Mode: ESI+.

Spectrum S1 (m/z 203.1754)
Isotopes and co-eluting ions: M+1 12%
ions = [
    (69.0573,1),
    (70.0653,5,"C4H8N+"),
    (72.0808,100,"C4H10N+"),
    (84.0807,2),
    (97.0887,2),
    (98.0964,3),
    (140.1434,14,"C9H18N+"),
    (186.1488,19,"C10H20NO2+"),
    (203.1755,10,"precursor")
]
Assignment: Ion formula C10H23N2O2+; adduct and structure open. Likely class: Carboxylic acids and derivatives. Estimated probability 1.00. tR 496 s. Energy setting: 57.

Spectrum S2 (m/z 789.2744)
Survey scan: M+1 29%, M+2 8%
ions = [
    (203.0527,3),
    (226.0685,5,"C8H13NNaO5+"),
    (244.0792,7,"C8H15NNaO6+"),
    (245.0634,1),
    (305.0838,6,"C10H18NaO9+"),
    (388.1210,6,"C14H23NNaO10+"),
    (406.1318,100,"C14H25NNaO11+")
]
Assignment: Ion formula C28H50N2NaO22+; adduct and structure open. Estimated probability 0.93. tR 505 s. Energy setting: 57.

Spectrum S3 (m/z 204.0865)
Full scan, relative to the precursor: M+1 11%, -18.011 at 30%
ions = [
    (53.0389,6,"C4H5+"),
    (55.0183,3),
    (56.0498,5,"C3H6N+"),
    (58.9952,3),
    (60.0445,3),
    (61.0288,2),
    (68.0496,3),
    (69.0335,8,"C4H5O+"),
    (70.0653,4),
    (72.0447,2),
    (80.0497,4,"C5H6N+"),
    (81.0335,7,"C5H5O+"),
    (82.0653,2),
    (83.0130,2),
    (84.0445,25,"C4H6NO+"),
    (85.0288,2),
    (96.0444,35,"C5H6NO+"),
    (97.0284,8,"C5H5O2+"),
    (98.0601,10,"C5H8NO+"),
    (101.0167,13),
    (109.0213,2),
    (109.0281,8,"C6H5O2+"),
    (126.0550,34,"C6H8NO2+"),
    (127.0386,3),
    (138.0549,100,"C7H8NO2+"),
    (144.0655,31,"C6H10NO3+"),
    (168.0653,17,"C8H10NO3+"),
    (186.0756,10,"C8H12NO4+"),
    (204.0874,6,"precursor")
]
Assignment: Ion formula C8H14NO5+; adduct and structure open. Estimated probability 1.00. tR 505 s. Energy setting: 57.

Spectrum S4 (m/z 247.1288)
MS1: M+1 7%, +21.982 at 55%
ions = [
    (55.0545,22,"C4H7+"),
    (56.0498,2),
    (57.0575,4),
    (72.0808,100,"C4H10N+ valine immonium"),
    (84.0443,7,"C4H6NO+"),
    (102.0551,3,"C4H8NO2+"),
    (130.0502,4,"C5H8NO3+"),
    (148.0605,28,"C5H10NO4+ from *NC(CCC(=O)O)C(=O)O"),
    (229.1174,1),
    (247.1288,24,"precursor")
]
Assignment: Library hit: Val-Glu; C10H18N2O5; [M+H]+; CC(C)C(N)C(=O)NC(CCC(=O)O)C(=O)O. tR 497 s. Energy setting: 57.

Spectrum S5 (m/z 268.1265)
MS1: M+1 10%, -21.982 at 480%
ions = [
    (151.0476,5,"C5H8N2NaO2+"),
    (152.0316,4,"C5H7NNaO3+"),
    (169.0581,14,"C5H10N2NaO3+"),
    (180.0262,4,"C6H7NNaO4+"),
    (251.1003,3,"C10H16N2NaO4+"),
    (268.1268,100,"precursor")
]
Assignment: C10H19N3NaO4+; most likely C10H19N3O4 as [M+Na]+. No structure assigned. Likely class: Carboxylic acids and derivatives. Estimated probability 0.97. tR 506 s. Energy setting: 57.
Possible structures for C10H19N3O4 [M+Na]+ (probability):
  H-Val-Gln-OH, CC(C)C(N)C(=O)NC(CCC(N)=O)C(=O)O (0.29)
  Glutaminyl-Valine, CC(C)C(NC(=O)C(N)CCC(N)=O)C(=O)O (0.06)
  other (0.65)

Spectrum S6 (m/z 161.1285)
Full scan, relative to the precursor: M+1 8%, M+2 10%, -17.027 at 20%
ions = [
    (56.0497,7,"C3H6N+"),
    (67.0543,3),
    (84.0808,100,"C5H10N+"),
    (129.1024,1),
    (144.1019,28,"C7H14NO2+"),
    (161.1286,4,"precursor")
]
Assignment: Ion formula C7H17N2O2+; adduct and structure open. Likely class: Carboxylic acids and derivatives. Estimated probability 1.00. tR 503 s. Energy setting: 57.

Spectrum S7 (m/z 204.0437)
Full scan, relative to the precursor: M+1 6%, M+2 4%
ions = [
    (58.9952,16,"C2H3S+"),
    (74.0060,6,"C2H4NS+"),
    (101.0168,100,"C3H5N2S+"),
    (158.0384,2),
    (204.0439,35,"precursor")
]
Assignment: C6H10N3O3S+; most likely C6H9N3O3S as [M+H]+. No structure assigned. Likely class: Carboxylic acids and derivatives. Estimated probability 0.99. tR 501 s. Energy setting: 57.
Possible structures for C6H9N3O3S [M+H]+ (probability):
  NC1=NC(C(=O)NCC(=O)O)CS1 (in silico) (0.14)
  other (0.86)

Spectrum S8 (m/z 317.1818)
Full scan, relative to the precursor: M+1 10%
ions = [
    (55.0308,2),
    (56.0496,6,"C3H6N+"),
    (70.0648,2),
    (72.0808,9,"C4H10N+"),
    (84.0444,8,"C4H6NO+"),
    (84.0808,97,"C5H10N+"),
    (86.0601,10,"C4H8NO+"),
    (101.1076,2),
    (114.0552,11,"C5H8NO2+"),
    (129.1023,28,"C6H13N2O+"),
    (130.0498,6,"C5H8NO3+"),
    (130.0861,18,"C6H12NO2+"),
    (134.8732,2),
    (141.1017,2),
    (143.1175,5,"C7H15N2O+"),
    (147.0764,16,"C5H11N2O3+"),
    (147.1127,10,"C6H15N2O2+"),
    (169.0977,2),
    (186.1238,5,"C8H16N3O2+"),
    (204.1343,18,"C8H18N3O3+"),
    (317.1818,100,"precursor")
]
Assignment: C13H25N4O5+; most likely C13H24N4O5 as [M+H]+. No structure assigned. Estimated probability 0.99. tR 507 s. Energy setting: 57.
Possible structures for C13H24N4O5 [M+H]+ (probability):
  CC(=O)NC(C)C(=O)NCC(=O)NC(CCCCN)C(=O)O (in silico) (0.20)
  other (0.80)

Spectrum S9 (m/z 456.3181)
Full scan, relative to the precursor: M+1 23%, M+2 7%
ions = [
    (55.0545,2),
    (56.0497,7,"C3H6N+"),
    (69.0697,2),
    (70.0652,16,"C4H8N+"),
    (72.0808,6,"C4H10N+"),
    (82.0654,2),
    (84.0808,100,"C5H10N+"),
    (86.0965,13,"C5H12N+"),
    (101.1074,4,"C5H13N2+"),
    (110.0713,4),
    (116.0706,11,"C5H10NO2+"),
    (129.1023,26,"C6H13N2O+"),
    (138.1274,2),
    (183.1491,5,"C10H19N2O+"),
    (197.1635,7),
    (228.1693,2),
    (229.1539,9,"C11H21N2O3+"),
    (266.1254,2),
    (341.2545,27,"C17H33N4O3+"),
    (374.9458,2),
    (456.3179,45,"precursor")
]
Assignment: C22H42N5O5+; most likely C22H41N5O5 as [M+H]+. No structure assigned. Estimated probability 0.95. tR 502 s. Energy setting: 57.
Possible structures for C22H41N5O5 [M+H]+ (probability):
  CC(C)CC(NC(=O)C(NC(=O)C(N)CCCCN)C(C)C)C(=O)N1CCCC1C(=O)O (in silico) (0.07)
  CCC(C)C(NC(=O)C(NC(=O)C(N)CCCCN)C(C)C)C(=O)N1CCCC1C(=O)O (in silico) (0.06)
  other (0.87)

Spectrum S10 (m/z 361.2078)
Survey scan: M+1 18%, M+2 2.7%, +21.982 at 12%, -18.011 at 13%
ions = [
    (56.0497,18,"C3H6N+"),
    (57.0336,4,"C3H5O+"),
    (74.0601,39,"C3H8NO+"),
    (84.0443,13,"C4H6NO+"),
    (84.0808,74,"C5H10N+"),
    (86.0600,5,"C4H8NO+"),
    (86.0963,9,"C5H12N+"),
    (101.0705,3),
    (111.9290,2),
    (129.1021,16,"C6H13N2O+"),
    (130.0497,10,"C5H8NO3+"),
    (130.0866,15,"C6H12NO2+"),
    (147.0766,21,"C5H11N2O3+"),
    (147.1128,13,"C6H15N2O2+"),
    (230.1494,4,"C10H20N3O3+"),
    (248.1240,7,"C9H18N3O5+"),
    (248.1604,10,"C10H22N3O4+"),
    (324.0555,3),
    (343.1977,9,"C15H27N4O5+"),
    (361.2080,100,"precursor")
]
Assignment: C15H29N4O6+; most likely C15H28N4O6 as [M+H]+. No structure assigned. Likely class: Polypeptides. Estimated probability 0.99. tR 502 s. Energy setting: 57.
Possible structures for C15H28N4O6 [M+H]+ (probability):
  CC(=O)NC(C)C(=O)NC(C(=O)NC(CCCCN)C(=O)O)C(C)O (in silico) (0.18)
  other (0.82)

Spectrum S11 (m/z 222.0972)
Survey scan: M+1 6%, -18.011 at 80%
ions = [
    (53.0389,3),
    (56.0496,4,"C3H6N+"),
    (60.0449,4,"C2H6NO+"),
    (68.0494,4,"C4H6N+"),
    (69.0337,11,"C4H5O+"),
    (70.0648,3,"C4H8N+"),
    (80.0492,5,"C5H6N+"),
    (81.0334,8,"C5H5O+"),
    (84.0444,23,"C4H6NO+"),
    (96.0444,30,"C5H6NO+"),
    (97.0286,7,"C5H5O2+"),
    (98.0601,8,"C5H8NO+"),
    (99.1351,3),
    (109.0287,7,"C6H5O2+"),
    (126.0550,32,"C6H8NO2+"),
    (138.0550,100,"C7H8NO2+"),
    (144.0657,34,"C6H10NO3+"),
    (168.0656,27,"C8H10NO3+"),
    (174.1596,3),
    (186.0761,27,"C8H12NO4+"),
    (204.0864,30,"C8H14NO5+")
]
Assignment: C8H15NO6, seen as [M+H]+. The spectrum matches N-acetylglucosamine, CC(O)=NC1C(O)OC(CO)C(O)C1O (MSI level 2). Could also be N-Acetyl-D-Mannosamine (CC(=O)NC(C=O)C(O)C(O)C(O)CO). tR 505 s. Energy setting: 57.

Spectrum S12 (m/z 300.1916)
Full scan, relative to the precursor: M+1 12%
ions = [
    (56.0497,7,"C3H6N+"),
    (60.0809,11,"C3H10N+"),
    (67.0545,4,"C5H7+"),
    (70.0652,19,"C4H8N+"),
    (84.0445,26,"C4H6NO+"),
    (84.0808,25,"C5H10N+"),
    (85.0643,2,"C5H9O+"),
    (86.0963,7,"C5H12N+"),
    (87.9331,2),
    (99.8635,2),
    (104.9312,2),
    (130.0859,12,"C6H12NO2+"),
    (185.0928,3,"C8H13N2O3+"),
    (300.1918,100,"precursor")
]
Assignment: Tentative composition C14H26N3O4+. Estimated probability 0.74. tR 502 s. Energy setting: 57.

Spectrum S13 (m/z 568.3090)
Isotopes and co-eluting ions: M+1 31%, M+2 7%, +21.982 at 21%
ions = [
    (70.0652,100,"C4H8N+"),
    (72.0807,4),
    (84.0444,4,"C4H6NO+"),
    (127.0866,11,"C6H11N2O+"),
    (130.0499,4),
    (139.0503,1),
    (141.1021,5,"C7H13N2O+"),
    (147.0765,5,"C5H11N2O3+"),
    (155.0814,9,"C7H11N2O2+"),
    (169.0974,4),
    (169.1333,7,"C9H17N2O+"),
    (197.1281,1),
    (226.1180,3),
    (254.1494,1),
    (343.1996,3),
    (394.2467,2),
    (400.2191,7,"C17H30N5O6+"),
    (422.2399,10,"C20H32N5O5+"),
    (471.2571,1),
    (481.2391,1),
    (550.2966,1),
    (568.3087,47,"precursor")
]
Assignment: C25H42N7O8+; most likely C25H41N7O8 as [M+H]+. No structure assigned. Estimated probability 0.99. tR 497 s. Energy setting: 57.
Possible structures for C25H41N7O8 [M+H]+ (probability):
  CC(NC(=O)C1CCCN1)C(=O)NCC(=O)N1CCCC1C(=O)NC(C(=O)NC(CCC(N)=O)C(=O)O)C(C)C (in silico) (0.18)
  other (0.82)

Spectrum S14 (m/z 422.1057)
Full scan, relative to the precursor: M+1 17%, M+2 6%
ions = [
    (77.8723,1),
    (89.9725,1),
    (100.0759,5,"C5H10NO+"),
    (113.0070,1),
    (375.3850,1),
    (422.1057,100,"precursor")
]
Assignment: Gal.beta.1-4GlcNAc, CC(=O)NC1C(O)OC(CO)C(OC2OC(CO)C(O)C(O)C2O)C1O or a close isomer (C14H25NO11, [M+K]+). This ion alone may not settle the call. Estimated probability 0.93. tR 504 s. Energy setting: 57.

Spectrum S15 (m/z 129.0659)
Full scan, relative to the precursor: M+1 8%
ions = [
    (56.0497,10,"C3H6N+"),
    (74.9765,1),
    (83.0604,100,"C4H7N2+"),
    (90.9494,1),
    (91.0990,1),
    (112.0996,2),
    (129.0658,21,"precursor")
]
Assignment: C5H9N2O2+; most likely C5H8N2O2 as [M+H]+. No structure assigned. Estimated probability 0.96. tR 496 s. Energy setting: 57.
Possible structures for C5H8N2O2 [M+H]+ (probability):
  3-methyl-4,5-dihydro-1H-pyrazole-5-carboxylic acid, CC1=NNC(C(=O)O)C1 (0.10)
  2-Amino-4-cyanobutanoic acid, N#CCCC(N)C(=O)O (0.06)
  2-methyl-4,5-dihydro-1H-imidazole-5-carboxylic acid, CC1=NCC(C(=O)O)N1 (0.05)
  1,4,5,6-tetrahydropyridazine-6-carboxylic acid, O=C(O)C1CCC=NN1 (0.04)
  other (0.75)

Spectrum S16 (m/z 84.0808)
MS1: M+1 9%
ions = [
    (55.0544,2,"C4H7+"),
    (56.0498,26,"C3H6N+"),
    (80.0034,2),
    (84.0809,100,"precursor")
]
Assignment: Ion formula C5H10N+; adduct and structure open. Possibly formed in the source. Estimated probability 1.00. tR 503 s. Energy setting: 57.

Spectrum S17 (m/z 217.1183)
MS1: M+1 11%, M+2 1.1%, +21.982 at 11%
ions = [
    (56.0497,5,"C3H6N+"),
    (57.0338,1),
    (70.0652,100,"C4H8N+"),
    (74.0601,19,"C3H8NO+"),
    (95.0492,1),
    (96.0524,2),
    (106.0485,1),
    (116.0707,40,"C5H10NO2+"),
    (142.9968,1),
    (143.9998,2),
    (161.0265,2),
    (199.1078,4),
    (217.1185,33,"precursor")
]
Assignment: C9H17N2O4+; most likely C9H16N2O4 as [M+H]+. No structure assigned. Estimated probability 0.97. tR 497 s. Energy setting: 57.
Possible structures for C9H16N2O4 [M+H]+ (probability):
  prolylthreonine, CC(O)C(NC(=O)C1CCCN1)C(=O)O (0.47)
  H-thr-pro-oh, CC(O)C(N)C(=O)N1CCCC1C(=O)O (0.04)
  other (0.49)

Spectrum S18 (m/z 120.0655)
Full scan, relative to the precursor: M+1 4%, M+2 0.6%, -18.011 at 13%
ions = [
    (56.0497,68,"C3H6N+"),
    (57.0338,5,"C3H5O+"),
    (58.0021,1),
    (74.0601,100,"C3H8NO+"),
    (84.0443,3),
    (96.1006,2),
    (102.0550,25,"C4H8NO2+"),
    (120.0655,6,"precursor")
]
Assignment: C4H10NO3+; most likely C4H9NO3 as [M+H]+. No structure assigned. Estimated probability 1.00. tR 496 s. Energy setting: 57.
Possible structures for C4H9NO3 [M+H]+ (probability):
  threonine, CC(O)C(N)C(=O)O (0.16)
  other (0.84)

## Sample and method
Organism or sample type: Homo sapiens; Rickettsia parkeri
Acquired on: Thermo Q Exactive HF hybrid Orbitrap
This injection: treatment: Rickettsia parkeri infection; material: A549 cells; time: 4 days; strain: A549; genotype: Rickettsia parkeri & human
Dataset: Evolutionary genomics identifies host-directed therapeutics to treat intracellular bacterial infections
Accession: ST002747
